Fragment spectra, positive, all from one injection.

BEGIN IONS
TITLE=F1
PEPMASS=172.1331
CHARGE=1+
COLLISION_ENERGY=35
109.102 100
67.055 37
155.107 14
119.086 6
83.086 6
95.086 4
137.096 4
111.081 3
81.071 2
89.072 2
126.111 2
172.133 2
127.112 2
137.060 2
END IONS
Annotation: The ion is C9H18NO2+. tR 11.9 min.
Fragment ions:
67.055: C5H7+ loss of C4H11NO2
83.086: C6H11+ loss of C3H7NO2
95.086: C7H11+ loss of C2H7NO2
109.102: C8H13+ loss of CH5NO2
119.086: C9H11+ loss of 2 H2O + NH3
137.096: C9H13O+ loss of H2O + NH3
155.107: C9H15O2+ loss of NH3
172.133: precursor

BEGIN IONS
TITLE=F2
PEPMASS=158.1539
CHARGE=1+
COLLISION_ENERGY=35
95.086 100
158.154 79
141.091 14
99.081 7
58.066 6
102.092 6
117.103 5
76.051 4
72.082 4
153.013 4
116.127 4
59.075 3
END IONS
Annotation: The ion is C9H20NO+. tR 11.9 min.
Fragment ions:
58.066: C3H8N+ loss of C6H12O
72.082: C4H10N+ loss of C5H10O
95.086: C7H11+ loss of C2H9NO
99.081: C6H11O+ loss of C3H9N
102.092: C5H12NO+ loss of C4H8
158.154: precursor

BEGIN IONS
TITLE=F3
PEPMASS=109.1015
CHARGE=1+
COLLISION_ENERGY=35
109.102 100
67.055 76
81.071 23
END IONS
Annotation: The ion is C8H13+. tR 11.9 min.
Fragment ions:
67.055: C5H7+ loss of C3H6
81.071: C6H9+ loss of C2H4
109.102: precursor

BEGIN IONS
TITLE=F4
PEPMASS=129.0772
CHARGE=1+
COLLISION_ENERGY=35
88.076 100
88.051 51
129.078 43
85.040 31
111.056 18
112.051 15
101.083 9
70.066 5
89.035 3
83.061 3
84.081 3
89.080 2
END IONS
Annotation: The ion is C4H9N4O+. Class: Carboxylic acids and derivatives. tR 12.0 min.
Fragment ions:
85.040: C3H5N2O+ loss of CH4N2
112.051: C4H6N3O+ loss of NH3
129.078: precursor

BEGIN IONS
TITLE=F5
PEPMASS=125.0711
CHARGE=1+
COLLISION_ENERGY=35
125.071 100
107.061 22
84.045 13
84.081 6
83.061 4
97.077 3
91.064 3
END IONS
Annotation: The ion is C6H9N2O+. tR 12.0 min.
Fragment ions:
83.061: C4H7N2+ loss of C2H2O
84.045: C4H6NO+ loss of C2H3N
97.077: C5H9N2+ loss of CO
107.061: C6H7N2+ loss of H2O
125.071: precursor

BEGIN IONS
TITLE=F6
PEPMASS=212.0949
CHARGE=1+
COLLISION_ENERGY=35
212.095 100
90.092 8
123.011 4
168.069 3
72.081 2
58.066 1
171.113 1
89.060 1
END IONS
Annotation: The ion is C7H18NO4S+. tR 12.1 min.
Fragment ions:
58.066: C3H8N+ loss of C4H10O4S
72.081: C4H10N+ loss of C3H8O4S
89.060: C4H9O2+ loss of C3H9NO2S
90.092: C4H12NO+ loss of C3H6O3S
123.011: C3H7O3S+ loss of C4H11NO
168.069: C5H14NO3S+ loss of C2H4O
212.095: precursor
Candidates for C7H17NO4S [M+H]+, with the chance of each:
C[N+](C)(CCO)CCCS(=O)(=O)[O-] 30%
something else 70%

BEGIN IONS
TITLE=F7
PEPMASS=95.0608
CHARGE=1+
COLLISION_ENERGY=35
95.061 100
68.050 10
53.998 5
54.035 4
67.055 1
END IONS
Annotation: The ion is C5H7N2+. tR 12.1 min.
Fragment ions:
54.035: C3H4N+ loss of C2H3N
68.050: C4H6N+ loss of HCN
95.061: precursor

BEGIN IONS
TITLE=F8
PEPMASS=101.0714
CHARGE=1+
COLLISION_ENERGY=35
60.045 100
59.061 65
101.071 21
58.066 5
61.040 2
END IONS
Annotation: The ion is C4H9N2O+. tR 12.1 min.
Fragment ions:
58.066: C3H8N+ loss of HNCO
59.061: C2H7N2+ loss of C2H2O
60.045: C2H6NO+ loss of C2H3N
101.071: precursor

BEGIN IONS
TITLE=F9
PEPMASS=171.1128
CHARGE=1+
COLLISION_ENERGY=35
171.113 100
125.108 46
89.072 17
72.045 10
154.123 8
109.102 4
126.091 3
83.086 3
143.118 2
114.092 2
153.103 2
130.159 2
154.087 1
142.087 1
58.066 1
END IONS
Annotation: The ion is C8H15N2O2+. tR 12.2 min.
Fragment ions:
72.045: C3H6NO+ loss of C5H9NO
83.086: C6H11+ loss of C2H4N2O2
89.072: C3H9N2O+ loss of C5H6O
114.092: C6H12NO+ loss of C2H3NO
125.108: C7H13N2+ loss of CH2O2
126.091: C7H12NO+ loss of CH3NO
143.118: C7H15N2O+ loss of CO
171.113: precursor
Candidates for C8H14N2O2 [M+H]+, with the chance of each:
2-methyl-5-propan-2-yl-2,5-dihydropyrazine-3,6-diol, CC1N=C(O)C(C(C)C)N=C1O 10%
1,5-diazecane-2,6-dione, O=C1CCCCNC(=O)CCN1 5%
something else 85%

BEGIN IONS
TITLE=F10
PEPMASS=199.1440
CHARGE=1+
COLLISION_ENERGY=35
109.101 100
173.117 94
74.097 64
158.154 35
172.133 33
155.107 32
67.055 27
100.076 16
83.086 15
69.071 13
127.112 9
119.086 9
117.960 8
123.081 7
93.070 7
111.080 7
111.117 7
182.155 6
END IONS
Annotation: The ion is C10H19N2O2+. tR 12.2 min.
Fragment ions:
67.055: C5H7+ loss of C5H12N2O2
69.071: C5H9+ loss of C5H10N2O2
74.097: C4H12N+ loss of C6H7NO2
83.086: C6H11+ loss of C4H8N2O2
93.070: C7H9+ loss of C3H10N2O2
100.076: C5H10NO+ loss of C5H9NO
109.101: C8H13+ loss of C2H6N2O2
111.080: C7H11O+ loss of C3H8N2O
111.117: C8H15+ loss of C2H4N2O2
119.086: C9H11+ loss of CH8N2O2
123.081: C8H11O+ loss of C2H8N2O
127.112: C8H15O+ loss of C2H4N2O
155.107: C9H15O2+ loss of CH4N2
172.133: C9H18NO2+ loss of HCN

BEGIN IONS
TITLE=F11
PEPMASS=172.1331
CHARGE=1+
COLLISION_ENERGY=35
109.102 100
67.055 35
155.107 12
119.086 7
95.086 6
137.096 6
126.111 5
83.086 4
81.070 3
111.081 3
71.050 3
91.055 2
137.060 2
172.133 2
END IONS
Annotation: The ion is C9H18NO2+. tR 12.2 min.
Fragment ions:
67.055: C5H7+ loss of C4H11NO2
83.086: C6H11+ loss of C3H7NO2
95.086: C7H11+ loss of C2H7NO2
109.102: C8H13+ loss of CH5NO2
119.086: C9H11+ loss of 2 H2O + NH3
137.096: C9H13O+ loss of H2O + NH3
155.107: C9H15O2+ loss of NH3
172.133: precursor

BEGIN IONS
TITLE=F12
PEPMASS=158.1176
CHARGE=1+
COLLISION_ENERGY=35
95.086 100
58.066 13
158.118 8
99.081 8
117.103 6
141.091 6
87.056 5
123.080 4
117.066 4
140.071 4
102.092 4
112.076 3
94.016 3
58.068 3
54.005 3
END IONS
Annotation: The ion is C8H16NO2+. tR 12.3 min.
Fragment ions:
95.086: C7H11+ loss of CH5NO2
99.081: C6H11O+ loss of C2H5NO
123.080: C8H11O+ loss of H2O + NH3
141.091: C8H13O2+ loss of NH3
158.118: precursor
Candidates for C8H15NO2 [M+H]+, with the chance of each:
tranexamic acid, NCC1CCC(C(=O)O)CC1 25%
something else 75%

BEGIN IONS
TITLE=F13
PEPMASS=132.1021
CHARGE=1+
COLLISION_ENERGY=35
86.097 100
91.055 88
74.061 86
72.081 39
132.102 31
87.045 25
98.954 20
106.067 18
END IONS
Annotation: The ion is C6H14NO2+. tR 12.3 min.
Fragment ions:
72.081: C4H10N+ loss of C2H4O2
74.061: C3H8NO+ loss of C3H6O
86.097: C5H12N+ loss of CH2O2
87.045: C4H7O2+ loss of C2H7N
132.102: precursor
Candidates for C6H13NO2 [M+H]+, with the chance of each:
Isoleucine, CCC(C)C(N)C(=O)O 20%
something else 80%

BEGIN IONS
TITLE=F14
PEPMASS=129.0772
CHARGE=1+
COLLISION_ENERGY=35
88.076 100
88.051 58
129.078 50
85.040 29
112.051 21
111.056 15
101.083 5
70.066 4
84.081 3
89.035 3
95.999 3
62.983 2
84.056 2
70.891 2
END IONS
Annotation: The ion is C4H9N4O+. Class: Carboxylic acids and derivatives. tR 12.3 min.
Fragment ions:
85.040: C3H5N2O+ loss of CH4N2
112.051: C4H6N3O+ loss of NH3
129.078: precursor

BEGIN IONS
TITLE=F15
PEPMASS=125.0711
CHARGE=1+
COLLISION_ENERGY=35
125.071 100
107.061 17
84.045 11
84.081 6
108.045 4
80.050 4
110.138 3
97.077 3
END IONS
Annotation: The ion is C6H9N2O+. tR 12.4 min.
Fragment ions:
80.050: C5H6N+ loss of CH3NO
84.045: C4H6NO+ loss of C2H3N
97.077: C5H9N2+ loss of CO
107.061: C6H7N2+ loss of H2O
108.045: C6H6NO+ loss of NH3
125.071: precursor

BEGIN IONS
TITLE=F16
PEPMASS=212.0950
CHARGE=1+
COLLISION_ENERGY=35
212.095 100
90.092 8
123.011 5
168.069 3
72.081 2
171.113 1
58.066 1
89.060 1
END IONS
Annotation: The ion is C7H18NO4S+. Class: Organic sulfonic acids and derivatives. tR 12.4 min.
Fragment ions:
58.066: C3H8N+ loss of C4H10O4S
72.081: C4H10N+ loss of C3H8O4S
89.060: C4H9O2+ loss of C3H9NO2S
90.092: C4H12NO+ loss of C3H6O3S
123.011: C3H7O3S+ loss of C4H11NO
168.069: C5H14NO3S+ loss of C2H4O
212.095: precursor
Candidates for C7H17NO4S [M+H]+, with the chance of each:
C[N+](C)(CCO)CCCS(=O)(=O)[O-] 30%
something else 70%

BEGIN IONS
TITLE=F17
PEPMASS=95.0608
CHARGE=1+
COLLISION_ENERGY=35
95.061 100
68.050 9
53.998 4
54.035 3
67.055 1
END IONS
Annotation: The ion is C5H7N2+. tR 12.5 min.
Fragment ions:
54.035: C3H4N+ loss of C2H3N
68.050: C4H6N+ loss of HCN
95.061: precursor

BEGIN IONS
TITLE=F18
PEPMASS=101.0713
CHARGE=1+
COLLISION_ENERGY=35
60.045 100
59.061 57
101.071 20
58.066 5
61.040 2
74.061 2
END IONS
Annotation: The ion is C4H9N2O+. tR 12.5 min.
Fragment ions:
58.066: C3H8N+ loss of HNCO
59.061: C2H7N2+ loss of C2H2O
60.045: C2H6NO+ loss of C2H3N
101.071: precursor

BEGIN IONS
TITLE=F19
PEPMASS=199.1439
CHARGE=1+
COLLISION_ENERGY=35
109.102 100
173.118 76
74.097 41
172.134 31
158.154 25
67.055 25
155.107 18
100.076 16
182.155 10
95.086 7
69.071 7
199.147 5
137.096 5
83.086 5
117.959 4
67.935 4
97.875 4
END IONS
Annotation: The ion is C10H19N2O2+. tR 12.6 min.
Fragment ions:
67.055: C5H7+ loss of C5H12N2O2
69.071: C5H9+ loss of C5H10N2O2
74.097: C4H12N+ loss of C6H7NO2
83.086: C6H11+ loss of C4H8N2O2
95.086: C7H11+ loss of C3H8N2O2
100.076: C5H10NO+ loss of C5H9NO
109.102: C8H13+ loss of C2H6N2O2
137.096: C9H13O+ loss of CH6N2O
155.107: C9H15O2+ loss of CH4N2
172.134: C9H18NO2+ loss of HCN
199.147: precursor

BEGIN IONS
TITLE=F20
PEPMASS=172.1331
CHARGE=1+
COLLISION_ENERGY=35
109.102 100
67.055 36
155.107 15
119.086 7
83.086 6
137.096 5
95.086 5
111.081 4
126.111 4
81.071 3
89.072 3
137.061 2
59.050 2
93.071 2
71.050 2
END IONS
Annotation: The ion is C9H18NO2+. tR 12.6 min.
Fragment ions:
67.055: C5H7+ loss of C4H11NO2
83.086: C6H11+ loss of C3H7NO2
95.086: C7H11+ loss of C2H7NO2
109.102: C8H13+ loss of CH5NO2
111.081: C7H11O+ loss of C2H7NO
119.086: C9H11+ loss of 2 H2O + NH3
137.096: C9H13O+ loss of H2O + NH3
155.107: C9H15O2+ loss of NH3

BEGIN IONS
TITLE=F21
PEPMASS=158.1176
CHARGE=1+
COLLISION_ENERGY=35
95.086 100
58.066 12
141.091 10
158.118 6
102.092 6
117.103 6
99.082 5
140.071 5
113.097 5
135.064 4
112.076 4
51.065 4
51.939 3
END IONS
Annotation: The ion is C8H16NO2+. tR 12.7 min.
Fragment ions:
95.086: C7H11+ loss of CH5NO2
99.082: C6H11O+ loss of C2H5NO
113.097: C7H13O+ loss of CH3NO
141.091: C8H13O2+ loss of NH3
158.118: precursor
Candidates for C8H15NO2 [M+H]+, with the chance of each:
tranexamic acid, NCC1CCC(C(=O)O)CC1 25%
something else 75%

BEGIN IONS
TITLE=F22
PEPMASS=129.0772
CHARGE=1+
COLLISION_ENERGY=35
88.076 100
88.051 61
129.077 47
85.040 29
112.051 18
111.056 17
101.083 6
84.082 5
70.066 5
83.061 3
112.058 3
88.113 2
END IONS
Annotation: The ion is C4H9N4O+. tR 12.7 min.
Fragment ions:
85.040: C3H5N2O+ loss of CH4N2
112.051: C4H6N3O+ loss of NH3
129.077: precursor

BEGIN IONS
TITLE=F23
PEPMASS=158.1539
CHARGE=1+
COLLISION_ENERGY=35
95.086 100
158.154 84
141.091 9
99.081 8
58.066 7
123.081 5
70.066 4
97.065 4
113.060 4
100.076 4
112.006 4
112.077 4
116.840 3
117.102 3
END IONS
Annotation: The ion is C9H20NO+. tR 12.8 min.
Fragment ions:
58.066: C3H8N+ loss of C6H12O
70.066: C4H8N+ loss of C5H12O
95.086: C7H11+ loss of C2H9NO
99.081: C6H11O+ loss of C3H9N
100.076: C5H10NO+ loss of C4H10
158.154: precursor

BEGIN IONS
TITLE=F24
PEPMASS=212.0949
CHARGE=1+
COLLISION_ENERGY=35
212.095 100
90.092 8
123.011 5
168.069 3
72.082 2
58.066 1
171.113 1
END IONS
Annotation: The ion is C7H18NO4S+. Class: Organic sulfonic acids and derivatives. tR 12.8 min.
Fragment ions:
58.066: C3H8N+ loss of C4H10O4S
72.082: C4H10N+ loss of C3H8O4S
90.092: C4H12NO+ loss of C3H6O3S
123.011: C3H7O3S+ loss of C4H11NO
168.069: C5H14NO3S+ loss of C2H4O
212.095: precursor
Candidates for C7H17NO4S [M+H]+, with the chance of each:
C[N+](C)(CCO)CCCS(=O)(=O)[O-] 30%
something else 70%

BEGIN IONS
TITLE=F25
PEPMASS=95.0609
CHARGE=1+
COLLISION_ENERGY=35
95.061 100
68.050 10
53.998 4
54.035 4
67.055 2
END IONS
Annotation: The ion is C5H7N2+. tR 12.9 min.
Fragment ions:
54.035: C3H4N+ loss of C2H3N
68.050: C4H6N+ loss of HCN
95.061: precursor

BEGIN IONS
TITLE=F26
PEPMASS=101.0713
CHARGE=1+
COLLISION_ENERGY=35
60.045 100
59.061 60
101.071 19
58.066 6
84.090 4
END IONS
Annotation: The ion is C4H9N2O+. tR 12.9 min.
Fragment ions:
58.066: C3H8N+ loss of HNCO
59.061: C2H7N2+ loss of C2H2O
60.045: C2H6NO+ loss of C2H3N
101.071: precursor

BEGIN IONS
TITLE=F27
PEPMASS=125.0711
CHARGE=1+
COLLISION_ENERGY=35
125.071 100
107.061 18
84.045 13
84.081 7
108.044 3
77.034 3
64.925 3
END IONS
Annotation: The ion is C6H9N2O+. tR 13.0 min.
Fragment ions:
84.045: C4H6NO+ loss of C2H3N
107.061: C6H7N2+ loss of H2O
108.044: C6H6NO+ loss of NH3
125.071: precursor

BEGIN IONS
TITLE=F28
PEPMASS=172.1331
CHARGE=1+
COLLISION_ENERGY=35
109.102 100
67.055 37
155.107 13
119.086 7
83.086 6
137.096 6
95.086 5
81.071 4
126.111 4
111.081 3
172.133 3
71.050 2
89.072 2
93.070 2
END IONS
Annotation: The ion is C9H18NO2+. tR 13.0 min.
Fragment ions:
67.055: C5H7+ loss of C4H11NO2
83.086: C6H11+ loss of C3H7NO2
95.086: C7H11+ loss of C2H7NO2
109.102: C8H13+ loss of CH5NO2
119.086: C9H11+ loss of 2 H2O + NH3
137.096: C9H13O+ loss of H2O + NH3
155.107: C9H15O2+ loss of NH3
172.133: precursor

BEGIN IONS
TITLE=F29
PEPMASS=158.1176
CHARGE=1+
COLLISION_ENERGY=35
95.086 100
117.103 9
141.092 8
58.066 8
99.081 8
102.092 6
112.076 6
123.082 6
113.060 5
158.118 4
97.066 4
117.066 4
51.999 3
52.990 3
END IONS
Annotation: The ion is C8H16NO2+. tR 13.1 min.
Fragment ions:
95.086: C7H11+ loss of CH5NO2
97.066: C6H9O+ loss of C2H7NO
99.081: C6H11O+ loss of C2H5NO
113.060: C6H9O2+ loss of C2H7N
123.082: C8H11O+ loss of H2O + NH3
141.092: C8H13O2+ loss of NH3
158.118: precursor
Candidates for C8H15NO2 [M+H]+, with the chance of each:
tranexamic acid, NCC1CCC(C(=O)O)CC1 25%
something else 75%

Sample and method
Sample metadata: blank injection
